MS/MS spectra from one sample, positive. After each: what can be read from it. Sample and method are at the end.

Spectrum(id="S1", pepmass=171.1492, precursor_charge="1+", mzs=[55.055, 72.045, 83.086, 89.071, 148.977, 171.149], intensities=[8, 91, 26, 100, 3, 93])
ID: C9H19N2O+; most likely C9H18N2O as [M+H]+. No structure assigned. Estimated probability 0.91. RT 605 s.
Ranked candidates for C9H18N2O [M+H]+: 3-Cyclohexyl-1,1-dimethylurea, CN(C)C(=O)NC1CCCCC1, p=0.28 | other, p=0.72

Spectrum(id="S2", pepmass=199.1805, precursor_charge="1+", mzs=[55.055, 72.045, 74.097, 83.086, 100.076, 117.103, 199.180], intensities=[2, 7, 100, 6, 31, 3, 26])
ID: C11H23N2O+; most likely C11H22N2O as [M+H]+. No structure assigned. Likely class: Organic carbonic acids and derivatives. Estimated probability 0.96. RT 609 s.
Ranked candidates for C11H22N2O [M+H]+: 3-cyclohexyl-1,1-diethylurea, CCN(CC)C(=O)NC1CCCCC1, p=0.20 | other, p=0.80

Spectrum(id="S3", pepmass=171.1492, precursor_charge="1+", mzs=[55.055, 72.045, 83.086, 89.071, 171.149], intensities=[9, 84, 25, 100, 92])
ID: C9H19N2O+; most likely C9H18N2O as [M+H]+. No structure assigned. Estimated probability 0.91. RT 611 s.
Ranked candidates for C9H18N2O [M+H]+: 3-Cyclohexyl-1,1-dimethylurea, CN(C)C(=O)NC1CCCCC1, p=0.28 | other, p=0.72

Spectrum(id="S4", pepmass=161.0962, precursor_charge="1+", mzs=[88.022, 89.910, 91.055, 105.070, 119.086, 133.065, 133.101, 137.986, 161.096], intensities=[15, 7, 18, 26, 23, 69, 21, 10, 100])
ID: Ion formula C11H13O+; adduct and structure open. Estimated probability 1.00. RT 613 s.

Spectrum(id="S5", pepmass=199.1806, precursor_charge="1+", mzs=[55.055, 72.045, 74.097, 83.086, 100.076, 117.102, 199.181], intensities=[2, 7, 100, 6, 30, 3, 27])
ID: C11H23N2O+; most likely C11H22N2O as [M+H]+. No structure assigned. Likely class: Organic carbonic acids and derivatives. Estimated probability 0.96. RT 615 s.
Ranked candidates for C11H22N2O [M+H]+: 3-cyclohexyl-1,1-diethylurea, CCN(CC)C(=O)NC1CCCCC1, p=0.20 | other, p=0.80

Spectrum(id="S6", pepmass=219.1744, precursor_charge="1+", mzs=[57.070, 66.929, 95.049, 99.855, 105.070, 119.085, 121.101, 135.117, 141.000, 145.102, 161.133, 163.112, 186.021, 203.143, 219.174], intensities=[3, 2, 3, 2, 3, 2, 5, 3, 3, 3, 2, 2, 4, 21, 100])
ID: Ion formula C15H23O+; adduct and structure open. Estimated probability 1.00. RT 616 s.
Ranked candidates for C15H24O2 [M+H-H2O]+: 3,5-Di-tert-butyl-4-hydroxybenzyl alcohol, CC(C)(C)c1cc(CO)cc(C(C)(C)C)c1O, p=0.30 | other, p=0.70

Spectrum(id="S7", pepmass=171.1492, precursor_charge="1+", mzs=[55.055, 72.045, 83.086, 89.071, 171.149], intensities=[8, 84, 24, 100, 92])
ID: C9H19N2O+; most likely C9H18N2O as [M+H]+. No structure assigned. Estimated probability 0.91. RT 616 s.
Ranked candidates for C9H18N2O [M+H]+: 3-Cyclohexyl-1,1-dimethylurea, CN(C)C(=O)NC1CCCCC1, p=0.28 | other, p=0.72

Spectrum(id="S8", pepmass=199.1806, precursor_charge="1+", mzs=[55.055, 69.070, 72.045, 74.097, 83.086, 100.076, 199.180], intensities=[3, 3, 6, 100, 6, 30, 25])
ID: C11H23N2O+; most likely C11H22N2O as [M+H]+. No structure assigned. Likely class: Organic carbonic acids and derivatives. Estimated probability 0.96. RT 620 s.
Ranked candidates for C11H22N2O [M+H]+: 3-cyclohexyl-1,1-diethylurea, CCN(CC)C(=O)NC1CCCCC1, p=0.20 | other, p=0.80

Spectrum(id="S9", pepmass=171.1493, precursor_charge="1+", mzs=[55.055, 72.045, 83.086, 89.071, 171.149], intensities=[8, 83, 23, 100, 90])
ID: C9H19N2O+; most likely C9H18N2O as [M+H]+. No structure assigned. Estimated probability 0.91. RT 621 s.
Ranked candidates for C9H18N2O [M+H]+: 3-Cyclohexyl-1,1-dimethylurea, CN(C)C(=O)NC1CCCCC1, p=0.28 | other, p=0.72

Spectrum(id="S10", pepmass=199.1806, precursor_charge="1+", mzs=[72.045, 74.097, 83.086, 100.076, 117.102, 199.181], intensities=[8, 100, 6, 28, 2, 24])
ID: C11H23N2O+; most likely C11H22N2O as [M+H]+. No structure assigned. Estimated probability 0.96. RT 626 s.
Ranked candidates for C11H22N2O [M+H]+: 3-cyclohexyl-1,1-diethylurea, CCN(CC)C(=O)NC1CCCCC1, p=0.20 | other, p=0.80

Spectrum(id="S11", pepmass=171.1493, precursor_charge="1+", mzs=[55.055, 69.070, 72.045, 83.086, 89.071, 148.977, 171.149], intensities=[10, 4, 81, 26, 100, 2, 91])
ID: C9H19N2O+; most likely C9H18N2O as [M+H]+. No structure assigned. Estimated probability 0.91. RT 627 s.
Ranked candidates for C9H18N2O [M+H]+: 3-Cyclohexyl-1,1-dimethylurea, CN(C)C(=O)NC1CCCCC1, p=0.28 | other, p=0.72

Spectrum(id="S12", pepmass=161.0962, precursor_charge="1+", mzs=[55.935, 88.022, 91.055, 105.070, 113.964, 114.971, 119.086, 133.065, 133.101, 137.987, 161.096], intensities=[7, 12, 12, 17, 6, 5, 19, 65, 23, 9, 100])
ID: Ion formula C11H13O+; adduct and structure open. Estimated probability 1.00. RT 631 s.
Ranked candidates for C11H14O2 [M+H-H2O]+: 3-(4-ethylphenyl)propanoic Acid, CCc1ccc(CCC(=O)O)cc1, p=0.11 | Ethyl 3-phenylpropionate, CCOC(=O)CCc1ccccc1, p=0.06 | other, p=0.83

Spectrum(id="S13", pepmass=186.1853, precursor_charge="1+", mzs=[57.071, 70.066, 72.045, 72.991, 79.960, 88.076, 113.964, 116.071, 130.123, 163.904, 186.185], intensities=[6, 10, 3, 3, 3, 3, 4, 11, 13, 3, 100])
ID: C11H24NO+; most likely C11H23NO as [M+H]+. No structure assigned. Estimated probability 0.94. RT 631 s.

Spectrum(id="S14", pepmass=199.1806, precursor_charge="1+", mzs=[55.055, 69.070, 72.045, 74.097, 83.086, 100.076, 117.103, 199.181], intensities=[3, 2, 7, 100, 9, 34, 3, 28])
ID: C11H23N2O+; most likely C11H22N2O as [M+H]+. No structure assigned. Likely class: Organic carbonic acids and derivatives. Estimated probability 0.96. RT 631 s.
Ranked candidates for C11H22N2O [M+H]+: 3-cyclohexyl-1,1-diethylurea, CCN(CC)C(=O)NC1CCCCC1, p=0.20 | other, p=0.80

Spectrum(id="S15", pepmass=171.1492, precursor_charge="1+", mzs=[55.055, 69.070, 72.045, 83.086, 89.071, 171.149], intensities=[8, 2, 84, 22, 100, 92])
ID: C9H19N2O+; most likely C9H18N2O as [M+H]+. No structure assigned. Estimated probability 0.91. RT 633 s.
Ranked candidates for C9H18N2O [M+H]+: 3-Cyclohexyl-1,1-dimethylurea, CN(C)C(=O)NC1CCCCC1, p=0.28 | other, p=0.72

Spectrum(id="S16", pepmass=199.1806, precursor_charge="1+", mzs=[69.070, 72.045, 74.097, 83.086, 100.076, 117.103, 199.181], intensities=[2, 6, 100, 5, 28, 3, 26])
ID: C11H23N2O+; most likely C11H22N2O as [M+H]+. No structure assigned. Likely class: Organic carbonic acids and derivatives. Estimated probability 0.96. RT 637 s.
Ranked candidates for C11H22N2O [M+H]+: 3-cyclohexyl-1,1-diethylurea, CCN(CC)C(=O)NC1CCCCC1, p=0.20 | other, p=0.80

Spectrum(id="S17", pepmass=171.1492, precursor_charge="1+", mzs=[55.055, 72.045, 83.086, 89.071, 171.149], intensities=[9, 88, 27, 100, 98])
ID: C9H19N2O+; most likely C9H18N2O as [M+H]+. No structure assigned. Estimated probability 0.91. RT 638 s.
Ranked candidates for C9H18N2O [M+H]+: 3-Cyclohexyl-1,1-dimethylurea, CN(C)C(=O)NC1CCCCC1, p=0.28 | other, p=0.72

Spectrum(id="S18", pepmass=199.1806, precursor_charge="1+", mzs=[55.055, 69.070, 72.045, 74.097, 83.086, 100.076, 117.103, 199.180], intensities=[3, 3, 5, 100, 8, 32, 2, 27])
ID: C11H23N2O+; most likely C11H22N2O as [M+H]+. No structure assigned. Likely class: Organic carbonic acids and derivatives. Estimated probability 0.96. RT 642 s.
Ranked candidates for C11H22N2O [M+H]+: 3-cyclohexyl-1,1-diethylurea, CCN(CC)C(=O)NC1CCCCC1, p=0.20 | other, p=0.80

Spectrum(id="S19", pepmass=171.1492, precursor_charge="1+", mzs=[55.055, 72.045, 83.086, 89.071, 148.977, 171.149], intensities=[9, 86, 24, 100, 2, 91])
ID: C9H19N2O+; most likely C9H18N2O as [M+H]+. No structure assigned. Estimated probability 0.91. RT 643 s.
Ranked candidates for C9H18N2O [M+H]+: 3-Cyclohexyl-1,1-dimethylurea, CN(C)C(=O)NC1CCCCC1, p=0.28 | other, p=0.72

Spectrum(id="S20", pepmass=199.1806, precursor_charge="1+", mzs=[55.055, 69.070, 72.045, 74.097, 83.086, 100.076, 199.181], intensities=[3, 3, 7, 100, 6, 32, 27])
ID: C11H23N2O+; most likely C11H22N2O as [M+H]+. No structure assigned. Likely class: Organic carbonic acids and derivatives. Estimated probability 0.96. RT 647 s.
Ranked candidates for C11H22N2O [M+H]+: 3-cyclohexyl-1,1-diethylurea, CCN(CC)C(=O)NC1CCCCC1, p=0.20 | other, p=0.80

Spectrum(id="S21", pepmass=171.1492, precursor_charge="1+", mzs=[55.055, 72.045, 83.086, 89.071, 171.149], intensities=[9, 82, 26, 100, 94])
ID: C9H19N2O+; most likely C9H18N2O as [M+H]+. No structure assigned. Estimated probability 0.91. RT 649 s.
Ranked candidates for C9H18N2O [M+H]+: 3-Cyclohexyl-1,1-dimethylurea, CN(C)C(=O)NC1CCCCC1, p=0.28 | other, p=0.72

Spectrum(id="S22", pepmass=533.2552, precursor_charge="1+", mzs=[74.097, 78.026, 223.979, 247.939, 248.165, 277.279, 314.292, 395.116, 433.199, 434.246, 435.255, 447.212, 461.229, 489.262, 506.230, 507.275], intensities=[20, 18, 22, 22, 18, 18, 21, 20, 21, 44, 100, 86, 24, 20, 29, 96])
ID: Unassigned. RT 653 s.

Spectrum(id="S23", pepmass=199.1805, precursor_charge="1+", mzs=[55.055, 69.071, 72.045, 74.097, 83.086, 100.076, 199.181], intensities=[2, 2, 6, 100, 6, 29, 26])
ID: C11H23N2O+; most likely C11H22N2O as [M+H]+. No structure assigned. Likely class: Organic carbonic acids and derivatives. Estimated probability 0.96. RT 653 s.
Ranked candidates for C11H22N2O [M+H]+: 3-cyclohexyl-1,1-diethylurea, CCN(CC)C(=O)NC1CCCCC1, p=0.20 | other, p=0.80

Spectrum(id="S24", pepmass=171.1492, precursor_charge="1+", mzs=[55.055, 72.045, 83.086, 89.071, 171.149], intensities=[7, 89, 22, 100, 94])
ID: C9H19N2O+; most likely C9H18N2O as [M+H]+. No structure assigned. Estimated probability 0.91. RT 654 s.
Ranked candidates for C9H18N2O [M+H]+: 3-Cyclohexyl-1,1-dimethylurea, CN(C)C(=O)NC1CCCCC1, p=0.28 | other, p=0.72

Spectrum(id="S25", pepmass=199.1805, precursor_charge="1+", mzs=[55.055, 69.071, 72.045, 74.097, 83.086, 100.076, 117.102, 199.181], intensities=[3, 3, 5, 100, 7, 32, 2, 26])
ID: C11H23N2O+; most likely C11H22N2O as [M+H]+. No structure assigned. Likely class: Organic carbonic acids and derivatives. Estimated probability 0.96. RT 659 s.
Ranked candidates for C11H22N2O [M+H]+: 3-cyclohexyl-1,1-diethylurea, CCN(CC)C(=O)NC1CCCCC1, p=0.20 | other, p=0.80

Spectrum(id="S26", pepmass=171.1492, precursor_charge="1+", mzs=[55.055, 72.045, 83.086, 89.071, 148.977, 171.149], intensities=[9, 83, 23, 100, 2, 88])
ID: C9H19N2O+; most likely C9H18N2O as [M+H]+. No structure assigned. Estimated probability 0.91. RT 659 s.
Ranked candidates for C9H18N2O [M+H]+: 3-Cyclohexyl-1,1-dimethylurea, CN(C)C(=O)NC1CCCCC1, p=0.28 | other, p=0.72

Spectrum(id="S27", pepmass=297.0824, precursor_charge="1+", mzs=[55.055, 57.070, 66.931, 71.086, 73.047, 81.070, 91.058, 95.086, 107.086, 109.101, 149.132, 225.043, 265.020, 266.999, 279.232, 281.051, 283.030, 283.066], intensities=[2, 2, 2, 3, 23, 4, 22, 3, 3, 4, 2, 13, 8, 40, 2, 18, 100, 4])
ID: Not annotated. RT 660 s.

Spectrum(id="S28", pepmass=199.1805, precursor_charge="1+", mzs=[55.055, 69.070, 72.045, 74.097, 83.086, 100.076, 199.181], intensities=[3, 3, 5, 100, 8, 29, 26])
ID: C11H23N2O+; most likely C11H22N2O as [M+H]+. No structure assigned. Estimated probability 0.96. RT 664 s.
Ranked candidates for C11H22N2O [M+H]+: 3-cyclohexyl-1,1-diethylurea, CCN(CC)C(=O)NC1CCCCC1, p=0.20 | other, p=0.80

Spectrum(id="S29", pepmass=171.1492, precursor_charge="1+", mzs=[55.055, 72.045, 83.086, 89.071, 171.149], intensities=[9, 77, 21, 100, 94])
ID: C9H19N2O+; most likely C9H18N2O as [M+H]+. No structure assigned. Estimated probability 0.91. RT 665 s.
Ranked candidates for C9H18N2O [M+H]+: 3-Cyclohexyl-1,1-dimethylurea, CN(C)C(=O)NC1CCCCC1, p=0.28 | other, p=0.72

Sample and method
Mass spectrometer: Q Exactive HF
Sample: method: C18 reverse phase, positive ESI, Q Exactive HF; run type: blank
Title: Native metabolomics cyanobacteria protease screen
